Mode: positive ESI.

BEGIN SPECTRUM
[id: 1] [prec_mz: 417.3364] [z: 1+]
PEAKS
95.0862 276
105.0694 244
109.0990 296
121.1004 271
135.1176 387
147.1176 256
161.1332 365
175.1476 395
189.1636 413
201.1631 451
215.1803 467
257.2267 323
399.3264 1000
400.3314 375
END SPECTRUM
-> Composition C27H45O3+; not identified further. Class: Steroids and steroid derivatives. RT 411 s.
Peak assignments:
m/z 95.0862 C7H11+
m/z 105.0694 C8H9+
m/z 121.1004 C9H13+
m/z 135.1176 C10H15+
m/z 147.1176 C11H15+
m/z 161.1332 C12H17+
m/z 175.1476 C13H19+
m/z 189.1636 C14H21+
m/z 201.1631 C15H21+
m/z 257.2267 C19H29+ loss of C8H16O3
m/z 399.3264 C27H43O2+ loss of H2O

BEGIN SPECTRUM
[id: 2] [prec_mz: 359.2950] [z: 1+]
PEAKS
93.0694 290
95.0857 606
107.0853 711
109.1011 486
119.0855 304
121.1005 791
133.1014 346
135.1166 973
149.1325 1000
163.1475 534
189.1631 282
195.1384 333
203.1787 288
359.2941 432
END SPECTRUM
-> Composition C24H39O2+; not identified further. Class: Steroids and steroid derivatives. RT 413 s.
Peak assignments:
m/z 93.0694 C7H9+
m/z 95.0857 C7H11+
m/z 107.0853 C8H11+
m/z 109.1011 C8H13+
m/z 119.0855 C9H11+
m/z 121.1005 C9H13+
m/z 133.1014 C10H13+
m/z 135.1166 C10H15+
m/z 149.1325 C11H17+
m/z 163.1475 C12H19+ loss of C12H20O2
m/z 189.1631 C14H21+ loss of C10H18O2
m/z 195.1384 C12H19O2+ loss of C12H20
m/z 203.1787 C15H23+ loss of C9H16O2
m/z 359.2941 C24H39O2+ (precursor)

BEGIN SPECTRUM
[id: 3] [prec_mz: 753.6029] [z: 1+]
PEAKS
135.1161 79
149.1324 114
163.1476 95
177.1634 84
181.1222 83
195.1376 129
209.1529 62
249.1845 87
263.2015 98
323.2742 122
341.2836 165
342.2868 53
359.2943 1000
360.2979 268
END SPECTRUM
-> Composition C48H81O6+; not identified further. Class: Steroids and steroid derivatives. RT 415 s.
Peak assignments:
m/z 135.1161 C10H15+
m/z 149.1324 C11H17+
m/z 163.1476 C12H19+
m/z 177.1634 C13H21+
m/z 181.1222 C11H17O2+
m/z 195.1376 C12H19O2+
m/z 209.1529 C13H21O2+
m/z 249.1845 C16H25O2+
m/z 341.2836 C24H37O+
m/z 359.2943 C24H39O2+

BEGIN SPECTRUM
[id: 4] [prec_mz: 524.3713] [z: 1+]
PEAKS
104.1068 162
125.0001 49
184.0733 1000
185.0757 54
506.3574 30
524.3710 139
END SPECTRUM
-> Fragments are those of a lysophosphatidylcholine. Mass fits LPC 18:0, C26H54NO7P, as [M+H]+. RT 431 s.
Peak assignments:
m/z 104.1068 C5H14NO+
m/z 125.0001 C2H6O4P+
m/z 184.0733 C5H15NO4P+
m/z 524.3710 C26H55NO7P+ (precursor)

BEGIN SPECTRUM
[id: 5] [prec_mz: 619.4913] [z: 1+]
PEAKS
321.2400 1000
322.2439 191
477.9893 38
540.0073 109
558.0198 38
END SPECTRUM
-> Composition C36H68NaO6+; not identified further. RT 436 s.
Peak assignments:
m/z 321.2400 C18H34NaO3+

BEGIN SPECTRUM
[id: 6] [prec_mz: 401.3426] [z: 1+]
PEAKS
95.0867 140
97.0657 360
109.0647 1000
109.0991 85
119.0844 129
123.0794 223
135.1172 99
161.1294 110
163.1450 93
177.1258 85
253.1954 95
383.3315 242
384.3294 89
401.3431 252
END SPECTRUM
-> Ion C27H45O2+, likely [M+H]+ of C27H44O2; structure open. Class: Steroids and steroid derivatives. RT 483 s.
Possible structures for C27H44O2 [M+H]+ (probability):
CC(C)CC(O)CC(C)C1CCC2C3CCC4=CC(=O)CCC4(C)C3CCC12C, p=0.23
3-oxocholest-4-en-26-ol, CC(CO)CCCC(C)C1CCC2C3CCC4=CC(=O)CCC4(C)C3CCC12C, p=0.08
CC(CCCC(C)(C)O)C1CCC2C3CC=C4CC(=O)CCC4(C)C3CCC12C, p=0.03
none of these, p=0.66
Peak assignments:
m/z 109.0647 C7H9O+
m/z 119.0844 C9H11+
m/z 123.0794 C8H11O+
m/z 135.1172 C10H15+
m/z 383.3315 C27H43O+ loss of H2O
m/z 401.3431 C27H45O2+ (precursor)

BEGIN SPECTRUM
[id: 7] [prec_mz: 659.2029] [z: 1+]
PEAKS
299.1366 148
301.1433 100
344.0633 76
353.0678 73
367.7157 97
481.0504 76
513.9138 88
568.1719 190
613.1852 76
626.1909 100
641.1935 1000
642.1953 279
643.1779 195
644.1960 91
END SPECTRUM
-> Formula C32H37BrF2N4O4 ([M+H]+), rings plus double bonds: 15. No structure assigned. RT 527 s.
Peak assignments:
m/z 299.1366 C16H28Br+
m/z 301.1433 C18H21O4+
m/z 353.0678 C17H10FN4O4+
m/z 481.0504 C22H18BrN4O4+ loss of C10H20F2
m/z 626.1909 C31H36BrFN4O4+•
m/z 641.1935 C32H36BrF2N4O3+ loss of H2O

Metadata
Source: Mus musculus
MS platform: impact
This injection: material: caecum tissue; extract: methanol-water (1:1); method: C18 RP-UHPLC, Bruker Maxis Impact, positive ESI; health: healthy
Title: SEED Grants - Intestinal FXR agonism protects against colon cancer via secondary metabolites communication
